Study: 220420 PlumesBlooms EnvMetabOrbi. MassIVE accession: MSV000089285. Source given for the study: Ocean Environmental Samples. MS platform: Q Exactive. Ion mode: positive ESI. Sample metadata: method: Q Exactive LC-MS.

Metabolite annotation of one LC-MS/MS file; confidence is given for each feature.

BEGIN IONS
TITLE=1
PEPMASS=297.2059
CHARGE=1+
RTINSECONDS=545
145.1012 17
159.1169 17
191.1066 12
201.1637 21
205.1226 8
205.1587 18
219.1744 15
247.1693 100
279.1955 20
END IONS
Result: The ion is C17H29O4+. Confidence 1.00.
Peak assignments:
  145.1012: C11H13+
  159.1169: C12H15+
  201.1637: C15H21+ (C2H8O4 lost)
  205.1587: C14H21O+ (C3H8O3 lost)
  219.1744: C15H23O+ (C2H6O3 lost)
  247.1693: C16H23O2+ (CH6O2 lost)
  279.1955: C17H27O3+ (H2O lost)

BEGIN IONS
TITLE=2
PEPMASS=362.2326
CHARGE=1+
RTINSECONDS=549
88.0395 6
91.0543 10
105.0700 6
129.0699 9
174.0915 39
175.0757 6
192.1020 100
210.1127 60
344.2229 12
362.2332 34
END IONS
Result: The ion is C21H32NO4+. Confidence 0.99.
Peak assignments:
  88.0395: C3H6NO2+
  91.0543: C7H7+
  105.0700: C8H9+
  129.0699: C10H9+
  174.0915: C11H12NO+
  175.0757: C11H11O2+
  192.1020: C11H14NO2+
  210.1127: C11H16NO3+
  344.2229: C21H30NO3+ (H2O lost)
  362.2332: precursor

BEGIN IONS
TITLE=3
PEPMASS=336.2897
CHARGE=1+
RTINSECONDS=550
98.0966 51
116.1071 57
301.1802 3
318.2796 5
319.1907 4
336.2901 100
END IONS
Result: Likely formula C21H37NO2 ([M+H]+, ion C21H38NO2+). Confidence 0.98.
Peak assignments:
  98.0966: C6H12N+
  116.1071: C6H14NO+
  318.2796: C21H36NO+ (H2O lost)
  336.2901: precursor

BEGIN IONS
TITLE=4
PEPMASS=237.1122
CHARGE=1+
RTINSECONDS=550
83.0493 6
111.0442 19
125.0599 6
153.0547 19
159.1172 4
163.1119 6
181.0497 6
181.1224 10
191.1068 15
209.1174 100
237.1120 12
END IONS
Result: The ion is C13H17O4+. Confidence 0.99.
Peak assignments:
  83.0493: C5H7O+
  111.0442: C6H7O2+
  125.0599: C7H9O2+
  153.0547: C8H9O3+ (C5H8O lost)
  159.1172: C12H15+ (CH2O4 lost)
  163.1119: C11H15O+ (C2H2O3 lost)
  181.0497: C9H9O4+ (C4H8 lost)
  181.1224: C11H17O2+ (C2O2 lost)
  191.1068: C12H15O2+ (CH2O2 lost)
  209.1174: C12H17O3+ (CO lost)
  237.1120: precursor

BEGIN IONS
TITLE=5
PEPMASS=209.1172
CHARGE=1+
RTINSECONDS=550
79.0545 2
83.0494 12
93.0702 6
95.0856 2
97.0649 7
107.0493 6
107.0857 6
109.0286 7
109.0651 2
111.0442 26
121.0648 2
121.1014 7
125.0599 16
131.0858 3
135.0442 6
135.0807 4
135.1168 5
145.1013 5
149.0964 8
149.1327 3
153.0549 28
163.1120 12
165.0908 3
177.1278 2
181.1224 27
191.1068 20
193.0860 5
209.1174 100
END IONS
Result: The ion is C12H17O3+. Confidence 1.00.
Peak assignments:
  79.0545: C6H7+
  83.0494: C5H7O+
  93.0702: C7H9+
  95.0856: C7H11+
  97.0649: C6H9O+
  107.0493: C7H7O+
  107.0857: C8H11+
  109.0286: C6H5O2+
  109.0651: C7H9O+
  111.0442: C6H7O2+ (C6H10O lost)
  121.0648: C8H9O+ (C4H8O2 lost)
  121.1014: C9H13+ (C3H4O3 lost)
  125.0599: C7H9O2+ (C5H8O lost)
  131.0858: C10H11+ (C2H6O3 lost)
  135.0442: C8H7O2+ (C4H10O lost)
  135.0807: C9H11O+ (C3H6O2 lost)
  135.1168: C10H15+ (C2H2O3 lost)
  145.1013: C11H13+ (CH2O2 + H2O lost)
  149.0964: C10H13O+ (C2H4O2 lost)
  153.0549: C8H9O3+ (C4H8 lost)
  163.1120: C11H15O+ (CH2O2 lost)
  165.0908: C10H13O2+ (C2H4O lost)
  181.1224: C11H17O2+ (CO lost)
  191.1068: C12H15O2+ (H2O lost)
  193.0860: C11H13O3+ (CH4 lost)
  209.1174: precursor

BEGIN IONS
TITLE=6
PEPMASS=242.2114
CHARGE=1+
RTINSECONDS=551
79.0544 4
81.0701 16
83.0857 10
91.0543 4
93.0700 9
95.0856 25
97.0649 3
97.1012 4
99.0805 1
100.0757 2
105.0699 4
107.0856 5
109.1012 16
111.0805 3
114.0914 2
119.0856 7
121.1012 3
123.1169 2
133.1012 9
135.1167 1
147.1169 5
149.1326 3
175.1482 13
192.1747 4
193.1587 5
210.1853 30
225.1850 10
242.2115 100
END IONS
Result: The ion is C14H28NO2+. Confidence 1.00.
Peak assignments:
  79.0544: C6H7+
  81.0701: C6H9+
  83.0857: C6H11+
  91.0543: C7H7+
  93.0700: C7H9+
  95.0856: C7H11+
  97.0649: C6H9O+
  97.1012: C7H13+
  99.0805: C6H11O+
  100.0757: C5H10NO+
  105.0699: C8H9+
  107.0856: C8H11+
  109.1012: C8H13+
  111.0805: C7H11O+
  114.0914: C6H12NO+
  119.0856: C9H11+
  121.1012: C9H13+
  123.1169: C9H15+
  133.1012: C10H13+
  147.1169: C11H15+ (C3H13NO2 lost)
  149.1326: C11H17+ (C3H11NO2 lost)
  175.1482: C13H19+ (CH9NO2 lost)
  192.1747: C13H22N+ (CH6O2 lost)
  193.1587: C13H21O+ (CH7NO lost)
  210.1853: C13H24NO+ (CH4O lost)
  225.1850: C14H25O2+ (NH3 lost)
  242.2115: precursor

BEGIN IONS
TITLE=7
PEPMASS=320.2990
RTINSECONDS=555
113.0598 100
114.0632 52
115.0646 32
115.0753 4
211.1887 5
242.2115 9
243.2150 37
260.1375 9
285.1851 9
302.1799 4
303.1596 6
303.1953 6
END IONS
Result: Unassigned.

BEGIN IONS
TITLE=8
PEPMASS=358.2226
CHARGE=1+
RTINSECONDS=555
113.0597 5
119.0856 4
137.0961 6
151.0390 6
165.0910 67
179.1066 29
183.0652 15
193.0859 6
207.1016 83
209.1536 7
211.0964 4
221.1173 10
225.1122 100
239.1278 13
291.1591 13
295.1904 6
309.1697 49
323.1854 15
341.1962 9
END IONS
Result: The ion is C18H32NO6+. Confidence 1.00.
Peak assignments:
  113.0597: C6H9O2+
  119.0856: C9H11+
  137.0961: C9H13O+
  151.0390: C8H7O3+
  165.0910: C10H13O2+
  179.1066: C11H15O2+
  183.0652: C9H11O4+
  193.0859: C11H13O3+
  209.1536: C13H21O2+
  211.0964: C11H15O4+
  225.1122: C12H17O4+
  239.1278: C13H19O4+
  291.1591: C17H23O4+ (CH9NO2 lost)
  295.1904: C17H27O4+ (CH5NO2 lost)
  309.1697: C17H25O5+ (CH7NO lost)
  323.1854: C18H27O5+ (H2O + NH3 lost)
  341.1962: C18H29O6+ (NH3 lost)

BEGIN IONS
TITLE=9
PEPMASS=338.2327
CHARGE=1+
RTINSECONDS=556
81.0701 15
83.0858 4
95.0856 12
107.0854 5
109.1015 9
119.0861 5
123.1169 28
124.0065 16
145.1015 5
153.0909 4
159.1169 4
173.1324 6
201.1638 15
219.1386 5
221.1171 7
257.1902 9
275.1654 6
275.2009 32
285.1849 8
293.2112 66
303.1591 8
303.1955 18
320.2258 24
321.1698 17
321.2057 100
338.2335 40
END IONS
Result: The ion is C19H32NO4+. Confidence 1.00.
Peak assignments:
  81.0701: C6H9+
  83.0858: C6H11+
  95.0856: C7H11+
  107.0854: C8H11+
  109.1015: C8H13+
  119.0861: C9H11+
  123.1169: C9H15+
  145.1015: C11H13+
  153.0909: C9H13O2+
  159.1169: C12H15+
  173.1324: C13H17+
  201.1638: C15H21+
  219.1386: C14H19O2+
  221.1171: C13H17O3+
  257.1902: C18H25O+ (CH7NO3 lost)
  275.1654: C17H23O3+ (C2H9NO lost)
  275.2009: C18H27O2+ (CH5NO2 lost)
  285.1849: C19H25O2+ (2 H2O + NH3 lost)
  293.2112: C18H29O3+ (CH3NO lost)
  303.1955: C19H27O3+ (H2O + NH3 lost)
  321.2057: C19H29O4+ (NH3 lost)
  338.2335: precursor

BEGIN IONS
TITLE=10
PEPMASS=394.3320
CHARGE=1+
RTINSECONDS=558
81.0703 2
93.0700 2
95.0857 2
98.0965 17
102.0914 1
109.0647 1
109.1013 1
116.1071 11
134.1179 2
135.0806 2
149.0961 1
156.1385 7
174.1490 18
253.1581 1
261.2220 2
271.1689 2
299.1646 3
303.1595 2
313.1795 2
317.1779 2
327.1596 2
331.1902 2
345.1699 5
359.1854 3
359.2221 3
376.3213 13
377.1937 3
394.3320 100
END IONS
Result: Likely formula C24H43NO3 ([M+H]+, ion C24H44NO3+). Confidence 0.85.
Peak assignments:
  81.0703: C6H9+
  93.0700: C7H9+
  95.0857: C7H11+
  98.0965: C6H12N+
  102.0914: C5H12NO+
  109.0647: C7H9O+
  109.1013: C8H13+
  116.1071: C6H14NO+
  134.1179: C6H16NO2+
  135.0806: C9H11O+
  149.0961: C10H13O+
  156.1385: C9H18NO+
  174.1490: C9H20NO2+
  261.2220: C18H29O+
  376.3213: C24H42NO2+ (H2O lost)
  394.3320: precursor

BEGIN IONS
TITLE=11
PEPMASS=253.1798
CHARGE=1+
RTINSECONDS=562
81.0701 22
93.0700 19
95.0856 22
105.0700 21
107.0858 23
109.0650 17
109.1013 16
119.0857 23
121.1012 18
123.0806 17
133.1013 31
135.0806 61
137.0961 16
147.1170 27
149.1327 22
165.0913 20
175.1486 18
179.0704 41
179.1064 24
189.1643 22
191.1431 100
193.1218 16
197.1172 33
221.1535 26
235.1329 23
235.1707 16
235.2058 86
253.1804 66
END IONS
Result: Likely formula C15H24O3 ([M+H]+, ion C15H25O3+). Confidence 0.95.
Peak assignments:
  81.0701: C6H9+
  93.0700: C7H9+
  95.0856: C7H11+
  105.0700: C8H9+
  107.0858: C8H11+
  109.0650: C7H9O+
  109.1013: C8H13+
  119.0857: C9H11+
  121.1012: C9H13+
  123.0806: C8H11O+
  133.1013: C10H13+
  135.0806: C9H11O+
  137.0961: C9H13O+
  147.1170: C11H15+
  149.1327: C11H17+
  165.0913: C10H13O2+ (C5H12O lost)
  175.1486: C13H19+ (C2H6O3 lost)
  179.1064: C11H15O2+ (C4H10O lost)
  189.1643: C14H21+ (CH2O2 + H2O lost)
  191.1431: C13H19O+ (C2H6O2 lost)
  193.1218: C12H17O2+ (C3H8O lost)
  197.1172: C11H17O3+ (C4H8 lost)
  221.1535: C14H21O2+ (CH4O lost)
  253.1804: precursor

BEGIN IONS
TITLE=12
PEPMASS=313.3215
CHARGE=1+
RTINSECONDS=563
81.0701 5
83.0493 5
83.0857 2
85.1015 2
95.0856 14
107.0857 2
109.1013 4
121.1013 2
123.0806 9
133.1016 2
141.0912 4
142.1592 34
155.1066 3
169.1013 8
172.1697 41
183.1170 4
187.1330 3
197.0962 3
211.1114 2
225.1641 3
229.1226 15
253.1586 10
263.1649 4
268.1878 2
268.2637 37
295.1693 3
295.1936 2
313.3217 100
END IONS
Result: Likely formula C19H40N2O ([M+H]+, ion C19H41N2O+). Confidence 0.94.
Peak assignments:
  81.0701: C6H9+
  83.0493: C5H7O+
  83.0857: C6H11+
  85.1015: C6H13+
  95.0856: C7H11+
  107.0857: C8H11+
  109.1013: C8H13+
  121.1013: C9H13+
  123.0806: C8H11O+
  133.1016: C10H13+
  142.1592: C9H20N+
  172.1697: C10H22NO+
  268.2637: C17H34NO+ (C2H7N lost)
  313.3217: precursor

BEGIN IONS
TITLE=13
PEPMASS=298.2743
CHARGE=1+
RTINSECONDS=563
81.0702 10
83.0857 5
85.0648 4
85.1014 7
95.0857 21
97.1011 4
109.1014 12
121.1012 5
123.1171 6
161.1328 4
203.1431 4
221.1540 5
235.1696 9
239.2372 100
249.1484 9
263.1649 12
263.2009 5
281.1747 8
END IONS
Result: The ion is C18H36NO2+. Confidence 0.98.
Peak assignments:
  81.0702: C6H9+
  83.0857: C6H11+
  85.0648: C5H9O+
  85.1014: C6H13+
  95.0857: C7H11+
  97.1011: C7H13+
  109.1014: C8H13+
  121.1012: C9H13+
  123.1171: C9H15+
  161.1328: C12H17+
  239.2372: C16H31O+ (C2H5NO lost)

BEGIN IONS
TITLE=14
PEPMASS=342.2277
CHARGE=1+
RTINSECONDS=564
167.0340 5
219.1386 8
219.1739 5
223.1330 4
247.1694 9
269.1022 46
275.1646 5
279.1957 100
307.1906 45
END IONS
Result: Likely formula C18H28O5 ([M+NH4]+, ion C18H32NO5+). Confidence 0.99.
Peak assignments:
  167.0340: C8H7O4+
  219.1739: C15H23O+
  223.1330: C13H19O3+
  247.1694: C16H23O2+ (C2H9NO3 lost)
  275.1646: C17H23O3+ (CH9NO2 lost)
  279.1957: C17H27O3+ (CH5NO2 lost)
  307.1906: C18H27O4+ (H2O + NH3 lost)

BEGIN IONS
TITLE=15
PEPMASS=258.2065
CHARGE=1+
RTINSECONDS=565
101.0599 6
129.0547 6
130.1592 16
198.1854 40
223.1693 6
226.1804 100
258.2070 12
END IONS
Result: The ion is C14H28NO3+. Confidence 1.00.
Peak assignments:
  101.0599: C5H9O2+
  129.0547: C6H9O3+
  130.1592: C8H20N+
  198.1854: C12H24NO+ (C2H4O2 lost)
  223.1693: C14H23O2+ (H2O + NH3 lost)
  226.1804: C13H24NO2+ (CH4O lost)
  258.2070: precursor

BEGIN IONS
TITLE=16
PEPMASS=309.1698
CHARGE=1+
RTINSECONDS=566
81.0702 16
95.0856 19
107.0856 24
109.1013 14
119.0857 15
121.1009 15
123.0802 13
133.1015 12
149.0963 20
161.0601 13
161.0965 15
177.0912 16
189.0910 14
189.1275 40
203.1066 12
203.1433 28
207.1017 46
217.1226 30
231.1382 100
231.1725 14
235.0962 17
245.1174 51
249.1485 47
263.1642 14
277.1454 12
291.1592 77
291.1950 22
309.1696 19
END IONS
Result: The ion is C17H25O5+. Confidence 1.00.
Peak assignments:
  81.0702: C6H9+
  95.0856: C7H11+
  107.0856: C8H11+
  109.1013: C8H13+
  119.0857: C9H11+
  121.1009: C9H13+
  123.0802: C8H11O+
  133.1015: C10H13+
  149.0963: C10H13O+
  161.0601: C10H9O2+
  161.0965: C11H13O+
  177.0912: C11H13O2+
  189.0910: C12H13O2+
  189.1275: C13H17O+
  203.1066: C13H15O2+
  203.1433: C14H19O+
  207.1017: C12H15O3+
  217.1226: C14H17O2+ (C3H8O3 lost)
  231.1382: C15H19O2+ (C2H6O3 lost)
  235.0962: C13H15O4+ (C4H10O lost)
  245.1174: C15H17O3+ (C2H8O2 lost)
  249.1485: C15H21O3+ (C2H4O2 lost)
  263.1642: C16H23O3+ (CH2O2 lost)
  291.1592: C17H23O4+ (H2O lost)
  309.1696: precursor

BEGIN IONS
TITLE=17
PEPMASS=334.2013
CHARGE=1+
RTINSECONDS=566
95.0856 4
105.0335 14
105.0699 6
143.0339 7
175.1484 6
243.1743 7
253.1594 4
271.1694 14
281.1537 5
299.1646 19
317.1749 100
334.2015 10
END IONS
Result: Likely formula C19H24O4 ([M+NH4]+, ion C19H28NO4+). Confidence 0.98.
Peak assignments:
  95.0856: C7H11+
  105.0335: C7H5O+
  105.0699: C8H9+
  143.0339: C6H7O4+
  175.1484: C13H19+
  243.1743: C17H23O+ (C2H5NO3 lost)
  253.1594: C18H21O+ (CH7NO3 lost)
  271.1694: C18H23O2+ (CH5NO2 lost)
  281.1537: C19H21O2+ (2 H2O + NH3 lost)
  299.1646: C19H23O3+ (H2O + NH3 lost)
  317.1749: C19H25O4+ (NH3 lost)
  334.2015: precursor

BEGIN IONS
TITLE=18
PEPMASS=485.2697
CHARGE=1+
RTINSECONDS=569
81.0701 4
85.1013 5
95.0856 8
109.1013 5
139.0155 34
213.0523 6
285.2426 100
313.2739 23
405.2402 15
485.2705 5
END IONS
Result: Unknown.

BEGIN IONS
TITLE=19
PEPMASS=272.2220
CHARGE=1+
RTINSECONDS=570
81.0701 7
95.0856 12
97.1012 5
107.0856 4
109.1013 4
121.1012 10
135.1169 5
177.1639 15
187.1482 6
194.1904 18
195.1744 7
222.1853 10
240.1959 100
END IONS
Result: The ion is C15H30NO3+. Confidence 1.00.
Peak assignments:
  81.0701: C6H9+
  95.0856: C7H11+
  97.1012: C7H13+
  107.0856: C8H11+
  109.1013: C8H13+
  121.1012: C9H13+
  135.1169: C10H15+
  177.1639: C13H21+ (C2H9NO3 lost)
  187.1482: C14H19+ (CH11NO3 lost)
  194.1904: C13H24N+ (C2H6O3 lost)
  195.1744: C13H23O+ (C2H7NO2 lost)
  222.1853: C14H24NO+ (CH6O2 lost)
  240.1959: C14H26NO2+ (CH4O lost)

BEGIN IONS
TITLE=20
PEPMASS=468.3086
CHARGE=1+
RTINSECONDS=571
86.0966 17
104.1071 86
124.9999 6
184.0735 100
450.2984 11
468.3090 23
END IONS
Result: LPC 14:0, C22H46NO7P, [M+H]+; lysophosphatidylcholine by its class-specific fragments.
Peak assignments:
  86.0966: C5H12N+
  104.1071: C5H14NO+
  124.9999: C2H6O4P+
  184.0735: C5H15NO4P+
  450.2984: C22H45NO6P+ (H2O lost)
  468.3090: precursor
